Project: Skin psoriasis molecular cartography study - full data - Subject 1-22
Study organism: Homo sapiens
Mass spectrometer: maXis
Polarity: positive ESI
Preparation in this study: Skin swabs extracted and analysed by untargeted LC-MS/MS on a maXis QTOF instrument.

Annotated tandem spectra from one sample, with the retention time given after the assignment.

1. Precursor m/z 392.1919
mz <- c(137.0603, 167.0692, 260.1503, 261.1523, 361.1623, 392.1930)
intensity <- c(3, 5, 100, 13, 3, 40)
annotation <- c(NA, "C9H11O3+", "C13H18N5O+ (C5H8O4 lost)", NA, NA, "C18H26N5O5+ precursor")
ID: Likely formula C18H25N5O5 ([M+H]+, ion C18H26N5O5+). Likely class: Purine nucleosides. Estimated probability 0.96. RT 3.0 min.
Ranked candidates for C18H25N5O5 [M+H]+: CCCCCC(O)c1cnc2c3ncn(C4OC(CO)C(O)C4O)c3ncn12 (in silico): 19%; CCCCCC(O)C#Cc1nc(N)c2ncn(C3OC(CO)C(O)C3O)c2n1: 12%; none of these: 69%

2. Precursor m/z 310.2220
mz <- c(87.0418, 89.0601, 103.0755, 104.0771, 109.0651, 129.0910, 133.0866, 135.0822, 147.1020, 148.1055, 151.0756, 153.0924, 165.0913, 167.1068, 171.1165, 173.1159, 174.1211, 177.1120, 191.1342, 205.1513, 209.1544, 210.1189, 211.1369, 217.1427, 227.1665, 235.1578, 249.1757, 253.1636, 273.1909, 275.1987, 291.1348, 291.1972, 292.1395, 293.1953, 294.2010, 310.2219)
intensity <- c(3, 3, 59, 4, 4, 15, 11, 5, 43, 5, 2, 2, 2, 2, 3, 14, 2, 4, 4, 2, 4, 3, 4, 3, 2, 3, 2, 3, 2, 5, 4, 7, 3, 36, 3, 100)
annotation <- c(NA, "C4H9O2+", "C5H11O2+", NA, "C7H9O+", "C7H13O2+ (C7H19NO4 lost)", "C6H13O3+ (C8H19NO3 lost)", NA, "C7H15O3+ (C7H17NO3 lost)", NA, "C9H11O2+ (C5H21NO4 lost)", NA, NA, NA, NA, NA, NA, "C8H17O4+ (C6H15NO2 lost)", NA, NA, NA, NA, NA, "C11H21O4+ (C3H11NO2 lost)", NA, NA, NA, "C11H25O6+ (C3H7N lost)", NA, NA, NA, NA, NA, "C14H29O6+ (NH3 lost)", NA, "C14H32NO6+ precursor")
ID: Composition C14H32NO6+; not identified further. Likely class: Organooxygen compounds. Estimated probability 0.99. RT 3.4 min.

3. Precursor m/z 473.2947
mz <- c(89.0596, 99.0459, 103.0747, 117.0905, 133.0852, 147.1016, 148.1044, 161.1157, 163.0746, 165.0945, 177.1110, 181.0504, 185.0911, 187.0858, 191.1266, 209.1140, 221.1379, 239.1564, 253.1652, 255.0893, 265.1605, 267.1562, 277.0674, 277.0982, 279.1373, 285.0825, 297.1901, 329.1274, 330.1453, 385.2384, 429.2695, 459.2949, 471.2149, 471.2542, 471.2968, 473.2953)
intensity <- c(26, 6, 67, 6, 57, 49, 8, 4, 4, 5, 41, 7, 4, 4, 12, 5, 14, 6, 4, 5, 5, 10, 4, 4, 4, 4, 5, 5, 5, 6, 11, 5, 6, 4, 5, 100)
annotation <- c("C4H9O2+", NA, "C5H11O2+", "C6H13O2+", "C6H13O3+", "C7H15O3+", NA, NA, "C10H11O2+", NA, "C8H17O4+", NA, NA, NA, "C9H19O4+", NA, "C10H21O5+", NA, "C11H25O6+", NA, NA, NA, NA, NA, NA, NA, "C13H29O7+ (C8H16O4 lost)", NA, NA, NA, "C19H41O10+ (C2H4O lost)", NA, NA, NA, NA, "C21H45O11+ precursor")
ID: Likely formula C21H44O11 ([M+H]+, ion C21H45O11+). Likely class: Organooxygen compounds. Estimated probability 0.92. RT 3.1 min.
Ranked candidates for C21H44O11 [M+H]+: COCCOCCOCCOCCOCCOCCOCCOCCOCCOCCO: 48%; CC(CO)OCCOCCOCCOCCOCCOCCOCCOCCOCCO (in silico): 3%; none of these: 49%

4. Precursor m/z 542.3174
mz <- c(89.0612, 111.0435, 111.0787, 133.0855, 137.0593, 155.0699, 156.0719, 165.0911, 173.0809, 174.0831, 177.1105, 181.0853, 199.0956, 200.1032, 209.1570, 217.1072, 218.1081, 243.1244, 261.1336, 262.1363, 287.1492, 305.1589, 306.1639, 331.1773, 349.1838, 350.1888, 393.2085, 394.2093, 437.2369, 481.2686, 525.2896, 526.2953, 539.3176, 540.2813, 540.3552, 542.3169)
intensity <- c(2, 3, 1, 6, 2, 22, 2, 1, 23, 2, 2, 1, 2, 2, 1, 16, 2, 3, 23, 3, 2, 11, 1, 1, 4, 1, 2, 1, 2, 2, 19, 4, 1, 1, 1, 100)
annotation <- c(NA, "C6H7O2+", NA, "C6H13O3+", "C8H9O2+", "C8H11O3+", NA, "C10H13O2+", "C8H13O4+", NA, NA, "C10H13O3+", "C10H15O4+", NA, NA, "C10H17O5+", NA, "C15H17NO2+•", "C12H21O6+", NA, "C14H23O6+", "C14H25O7+", NA, NA, NA, NA, NA, NA, "C20H37O10+ (C4H11NO2 lost)", NA, "C24H45O12+ (NH3 lost)", NA, NA, NA, NA, "C24H48NO12+ precursor")
ID: Likely formula C24H44O12 ([M+NH4]+, ion C24H48NO12+). Estimated probability 0.91. RT 3.8 min.

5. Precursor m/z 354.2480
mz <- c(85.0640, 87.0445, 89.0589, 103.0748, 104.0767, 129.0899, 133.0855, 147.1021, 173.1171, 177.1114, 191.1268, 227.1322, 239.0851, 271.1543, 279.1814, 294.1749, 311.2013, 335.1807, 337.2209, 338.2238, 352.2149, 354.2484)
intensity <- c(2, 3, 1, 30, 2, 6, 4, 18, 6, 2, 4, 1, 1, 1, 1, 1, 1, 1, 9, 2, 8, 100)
annotation <- c("C5H9O+", "C4H7O2+", NA, "C5H11O2+", NA, "C7H13O2+", "C6H13O3+", "C7H15O3+", "C9H17O3+ (C7H19NO4 lost)", "C8H17O4+ (C8H19NO3 lost)", "C9H19O4+ (C7H17NO3 lost)", NA, NA, NA, NA, NA, NA, NA, "C16H33O7+ (NH3 lost)", NA, NA, "C16H36NO7+ precursor")
ID: Likely formula C16H32O7 ([M+NH4]+, ion C16H36NO7+). Likely class: Organooxygen compounds. Estimated probability 0.96. RT 3.5 min.
Ranked candidates for C16H32O7 [M+NH4]+: C=CCOCCOCCOCCOCCOCCOCCOC: 30%; none of these: 70%

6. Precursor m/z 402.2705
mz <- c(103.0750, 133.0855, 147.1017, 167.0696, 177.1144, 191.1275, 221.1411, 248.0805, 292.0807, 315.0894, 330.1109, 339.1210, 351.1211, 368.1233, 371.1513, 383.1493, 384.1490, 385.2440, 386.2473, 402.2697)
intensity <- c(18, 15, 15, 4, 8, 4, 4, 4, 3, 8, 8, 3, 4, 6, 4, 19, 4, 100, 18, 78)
annotation <- c("C5H11O2+", "C6H13O3+", "C7H15O3+", "C9H11O3+", NA, NA, NA, NA, NA, NA, NA, NA, NA, NA, NA, NA, NA, "C17H37O9+ (NH3 lost)", NA, "C17H40NO9+ precursor")
ID: Likely formula C17H36O9 ([M+NH4]+, ion C17H40NO9+). Estimated probability 0.94. RT 2.8 min.
Ranked candidates for C17H36O9 [M+NH4]+: COCCOCCOCCOCCOCCOCCOCCOCCO: 53%; none of these: 47%

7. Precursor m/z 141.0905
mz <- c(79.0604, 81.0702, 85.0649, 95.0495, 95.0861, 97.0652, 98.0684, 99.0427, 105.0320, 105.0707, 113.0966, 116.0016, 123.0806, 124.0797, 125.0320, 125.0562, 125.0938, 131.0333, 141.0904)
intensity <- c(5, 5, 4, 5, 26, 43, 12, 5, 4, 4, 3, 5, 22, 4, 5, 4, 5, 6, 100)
annotation <- c(NA, "C6H9+ (C2H4O2 lost)", "C5H9O+ (C3H4O lost)", "C6H7O+ (C2H6O lost)", "C7H11+ (CH2O2 lost)", "C6H9O+ (C2H4O lost)", NA, NA, NA, "C8H9+ (2 H2O lost)", "C7H13O+ (CO lost)", NA, "C8H11O+ (H2O lost)", NA, NA, NA, NA, NA, "C8H13O2+ precursor")
ID: Composition C8H13O2+; not identified further. Estimated probability 0.99. RT 1.6 min.

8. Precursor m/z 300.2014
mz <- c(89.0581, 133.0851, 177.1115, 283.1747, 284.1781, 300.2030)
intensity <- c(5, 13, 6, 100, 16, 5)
annotation <- c(NA, "C6H13O3+ from *CCOCCOCCO", NA, "C12H27O7+ (NH3 lost)", NA, "C12H30NO7+ precursor")
ID: Best structure, with high confidence: Hexaethylene glycol, OCCOCCOCCOCCOCCOCCO (C12H26O7, [M+NH4]+). Likely class: Organooxygen compounds. Estimated probability 0.96. RT 2.0 min.
Ranked candidates for C12H26O7 [M+NH4]+: Hexaethylene glycol, OCCOCCOCCOCCOCCOCCO: 96%; none of these: 4%

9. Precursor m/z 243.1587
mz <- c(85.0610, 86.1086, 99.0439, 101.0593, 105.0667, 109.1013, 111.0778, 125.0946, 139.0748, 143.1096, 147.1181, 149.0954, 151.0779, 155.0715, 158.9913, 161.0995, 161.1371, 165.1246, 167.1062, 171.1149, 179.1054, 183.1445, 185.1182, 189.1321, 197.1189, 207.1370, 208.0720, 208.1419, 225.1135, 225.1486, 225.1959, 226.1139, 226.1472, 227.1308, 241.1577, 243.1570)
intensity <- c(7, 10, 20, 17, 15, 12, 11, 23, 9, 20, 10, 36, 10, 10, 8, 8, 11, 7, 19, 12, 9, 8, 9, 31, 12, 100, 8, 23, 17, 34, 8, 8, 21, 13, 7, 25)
annotation <- c(NA, NA, "C5H7O2+ (C8H16O2 lost)", "C5H9O2+ (C8H14O2 lost)", NA, "C8H13+ (C5H10O4 lost)", NA, NA, "C8H11O2+ (C5H12O2 lost)", NA, NA, "C10H13O+ (C3H10O3 lost)", NA, NA, NA, NA, NA, NA, "C10H15O2+ (C3H8O2 lost)", NA, NA, NA, NA, NA, NA, "C13H19O2+ (2 H2O lost)", NA, NA, NA, "C13H21O3+ (H2O lost)", NA, NA, NA, NA, NA, "C13H23O4+ precursor")
ID: Composition C13H23O4+; not identified further. Estimated probability 0.97. RT 2.5 min.

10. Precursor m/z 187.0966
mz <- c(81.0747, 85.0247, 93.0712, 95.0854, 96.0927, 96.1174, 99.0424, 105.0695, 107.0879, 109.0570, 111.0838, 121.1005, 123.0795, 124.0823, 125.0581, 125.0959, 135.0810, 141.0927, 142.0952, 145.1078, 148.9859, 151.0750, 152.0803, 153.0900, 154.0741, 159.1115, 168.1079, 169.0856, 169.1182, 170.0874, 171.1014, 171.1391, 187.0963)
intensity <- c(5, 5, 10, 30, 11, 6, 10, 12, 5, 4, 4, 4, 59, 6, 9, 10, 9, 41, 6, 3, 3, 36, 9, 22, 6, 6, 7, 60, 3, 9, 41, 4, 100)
annotation <- c(NA, NA, NA, "C7H11+ (C2H4O4 lost)", NA, NA, NA, "C8H9+ (CH6O4 lost)", NA, NA, NA, NA, "C8H11O+ (CH2O2 + H2O lost)", NA, NA, "C8H13O+ (CH2O3 lost)", NA, NA, NA, NA, NA, "C9H11O2+ (2 H2O lost)", NA, NA, NA, NA, NA, "C9H13O3+ (H2O lost)", NA, NA, NA, NA, "C9H15O4+ precursor")
ID: Likely formula C9H14O4 ([M+H]+, ion C9H15O4+). Estimated probability 0.90. RT 2.4 min.

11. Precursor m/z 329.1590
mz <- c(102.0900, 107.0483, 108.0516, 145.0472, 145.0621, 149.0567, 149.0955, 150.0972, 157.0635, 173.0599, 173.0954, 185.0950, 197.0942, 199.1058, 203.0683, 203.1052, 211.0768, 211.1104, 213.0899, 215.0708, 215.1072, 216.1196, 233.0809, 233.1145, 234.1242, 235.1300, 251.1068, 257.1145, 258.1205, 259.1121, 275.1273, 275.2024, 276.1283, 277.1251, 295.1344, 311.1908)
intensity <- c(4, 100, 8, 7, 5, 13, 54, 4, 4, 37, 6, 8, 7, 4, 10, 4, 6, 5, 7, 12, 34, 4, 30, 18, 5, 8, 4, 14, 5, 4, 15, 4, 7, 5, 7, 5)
annotation <- c(NA, "C7H7O+", NA, NA, NA, NA, "C10H13O+ (C6H12O6 lost)", NA, NA, "C11H9O2+ (C5H16O5 lost)", "C12H13O+ (C4H12O6 lost)", "C13H13O+ (C3H12O6 lost)", NA, NA, NA, NA, NA, NA, "C14H13O2+ (C2H12O5 lost)", "C13H11O3+ (C3H14O4 lost)", "C14H15O2+ (C2H10O5 lost)", NA, "C13H13O4+ (C3H12O3 lost)", NA, NA, NA, NA, NA, NA, NA, "C16H19O4+ (3 H2O lost)", NA, NA, NA, NA, NA)
ID: Likely formula C16H24O7 ([M+H]+, ion C16H25O7+). Estimated probability 0.97. RT 2.6 min.
Ranked candidates for C16H24O7 [M+H]+: Rhododendrin, CC(CCc1ccc(O)cc1)OC1OC(CO)C(O)C(O)C1O: 47%; CC(O)CCc1ccc(OC2OC(CO)C(O)C(O)C2O)cc1: 10%; none of these: 43%

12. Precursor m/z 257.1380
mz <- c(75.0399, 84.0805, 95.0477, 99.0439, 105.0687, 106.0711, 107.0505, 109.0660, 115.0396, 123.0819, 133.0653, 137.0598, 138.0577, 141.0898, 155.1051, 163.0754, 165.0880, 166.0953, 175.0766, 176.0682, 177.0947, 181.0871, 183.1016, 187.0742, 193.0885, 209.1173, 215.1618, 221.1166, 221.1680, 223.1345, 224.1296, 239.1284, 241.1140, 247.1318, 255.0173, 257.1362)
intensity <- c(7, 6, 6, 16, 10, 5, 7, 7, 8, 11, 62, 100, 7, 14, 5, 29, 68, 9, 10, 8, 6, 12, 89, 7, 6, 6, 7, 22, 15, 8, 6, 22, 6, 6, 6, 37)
annotation <- c(NA, NA, NA, "C5H7O2+ (C8H14O3 lost)", NA, NA, NA, NA, "C5H7O3+ (C8H14O2 lost)", NA, "C9H9O+ (C4H12O4 lost)", "C8H9O2+ (C5H12O3 lost)", NA, NA, NA, "C10H11O2+ (C3H10O3 lost)", NA, NA, NA, NA, NA, NA, "C10H15O3+ (C3H6O2 lost)", "C12H11O2+ (CH10O3 lost)", NA, "C12H17O3+ (CH4O2 lost)", NA, "C13H17O3+ (2 H2O lost)", NA, NA, NA, "C13H19O4+ (H2O lost)", NA, NA, NA, "C13H21O5+ precursor")
ID: Likely formula C13H20O5 ([M+H]+, ion C13H21O5+). Estimated probability 0.93. RT 2.4 min.
Ranked candidates for C13H20O5 [M+H]+: 2-[4-(3-Hydroxypropyl)-2-methoxyphenoxy]-1,3-propanediol, COc1cc(CCCO)ccc1OC(CO)CO: 17%; none of these: 83%

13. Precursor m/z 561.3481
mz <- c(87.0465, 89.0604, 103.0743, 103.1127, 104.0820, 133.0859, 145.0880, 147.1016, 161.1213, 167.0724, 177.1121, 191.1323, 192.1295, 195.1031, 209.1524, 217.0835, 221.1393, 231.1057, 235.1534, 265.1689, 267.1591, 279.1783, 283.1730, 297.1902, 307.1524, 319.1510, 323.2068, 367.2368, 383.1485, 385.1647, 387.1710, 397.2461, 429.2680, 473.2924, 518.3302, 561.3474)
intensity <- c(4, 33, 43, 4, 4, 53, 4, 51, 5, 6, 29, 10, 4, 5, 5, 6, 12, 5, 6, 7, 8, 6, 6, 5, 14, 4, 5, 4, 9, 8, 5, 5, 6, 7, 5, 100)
annotation <- c(NA, "C4H9O2+", "C5H11O2+", NA, NA, "C6H13O3+", NA, "C7H15O3+", NA, NA, "C8H17O4+", NA, NA, NA, "C13H21O2+", NA, NA, NA, "C11H23O5+", NA, "C15H23O4+", NA, NA, "C13H29O7+", NA, NA, "C15H31O7+", NA, NA, NA, NA, NA, "C19H41O10+ (C6H12O3 lost)", NA, NA, "C25H53O13+ precursor")
ID: Likely formula C25H52O13 ([M+H]+, ion C25H53O13+). Likely class: Organooxygen compounds. Estimated probability 0.91. RT 3.3 min.
Ranked candidates for C25H52O13 [M+H]+: COCCOCCOCCOCCOCCOCCOCCOCCOCCOCCOCCOCCO: 30%; none of these: 70%

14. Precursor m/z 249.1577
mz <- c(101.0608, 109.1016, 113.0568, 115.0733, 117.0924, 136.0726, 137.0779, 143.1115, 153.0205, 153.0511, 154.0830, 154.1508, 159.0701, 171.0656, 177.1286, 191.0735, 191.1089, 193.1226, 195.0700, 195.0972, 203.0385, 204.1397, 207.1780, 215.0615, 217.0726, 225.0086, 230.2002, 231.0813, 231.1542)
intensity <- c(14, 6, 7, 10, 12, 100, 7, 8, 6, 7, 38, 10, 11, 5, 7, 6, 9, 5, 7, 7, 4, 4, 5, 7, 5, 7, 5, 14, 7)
annotation <- c(NA, "C8H13+ (C4H9N2NaO2 lost)", "C4H10NaO2+ (C8H12N2 lost)", NA, NA, "C6H11NNaO+ (C6H11NO lost)", NA, NA, NA, NA, "C6H13NNaO2+ (C6H9N lost)", NA, NA, NA, NA, NA, NA, "C12H17O2+ (H5N2Na lost)", NA, NA, NA, NA, NA, NA, NA, NA, NA, NA, NA)
ID: Composition C12H22N2NaO2+; not identified further. This ion alone may not settle the call. Estimated probability 0.94. RT 1.4 min.

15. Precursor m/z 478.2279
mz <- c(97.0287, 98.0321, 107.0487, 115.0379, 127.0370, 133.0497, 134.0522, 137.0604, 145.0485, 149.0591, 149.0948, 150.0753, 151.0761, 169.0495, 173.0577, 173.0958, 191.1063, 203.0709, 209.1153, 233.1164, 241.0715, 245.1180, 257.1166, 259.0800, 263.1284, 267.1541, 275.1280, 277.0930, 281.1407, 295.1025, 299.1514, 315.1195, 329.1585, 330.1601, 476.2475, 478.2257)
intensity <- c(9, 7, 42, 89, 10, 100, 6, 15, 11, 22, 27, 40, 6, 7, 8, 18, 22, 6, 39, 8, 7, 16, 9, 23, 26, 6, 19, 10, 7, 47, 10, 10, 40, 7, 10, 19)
annotation <- c("C5H5O2+", NA, "C7H7O+", "C5H7O3+", NA, "C5H9O4+", NA, NA, "C6H9O4+", "C9H9O2+", NA, "C5H12NO4+", NA, NA, NA, "C12H13O+", "C12H15O2+", "C12H11O3+", NA, "C14H17O3+", NA, NA, "C16H17O3+", "C11H15O7+", NA, NA, NA, NA, NA, "C11H19O9+ (C10H17NO2 lost)", NA, NA, "C16H25O7+ (C5H11NO4 lost)", NA, NA, "C21H36NO11+ precursor")
ID: C21H32O11, [M+NH4]+, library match (level 2). SMILES C1(O)(CO)COC(OCC2OC(OC(C)CCc3ccc(O)cc3)C(O)C(O)C2O)C1O A positional isomer or stereoisomer could give the same spectrum. RT 2.6 min.

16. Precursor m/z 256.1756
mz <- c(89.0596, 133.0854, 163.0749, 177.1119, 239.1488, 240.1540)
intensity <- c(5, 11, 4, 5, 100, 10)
annotation <- c("C4H9O2+ from *CCOCCO", "C6H13O3+ from *CCOCCOCCO", NA, "C8H17O4+ from *CCOCCOCCOCCO", "C10H23O6+ (NH3 lost)", NA)
ID: Best structure, with high confidence: pentaethylene glycol, OCCOCCOCCOCCOCCO (C10H22O6, [M+NH4]+). Estimated probability 0.91. RT 1.7 min.
Ranked candidates for C10H22O6 [M+NH4]+: pentaethylene glycol, OCCOCCOCCOCCOCCO: 91%; none of these: 9%

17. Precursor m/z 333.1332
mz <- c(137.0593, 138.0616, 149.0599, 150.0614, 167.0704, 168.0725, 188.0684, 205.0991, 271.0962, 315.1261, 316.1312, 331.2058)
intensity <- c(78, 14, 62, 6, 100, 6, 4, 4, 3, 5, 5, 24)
annotation <- c("C8H9O2+ (C10H12O4 lost)", NA, "C9H9O2+ (C9H12O4 lost)", NA, "C9H11O3+ (C9H10O3 lost)", NA, NA, NA, NA, NA, NA, NA)
ID: Composition C18H21O6+; not identified further. Estimated probability 1.00. RT 2.3 min.
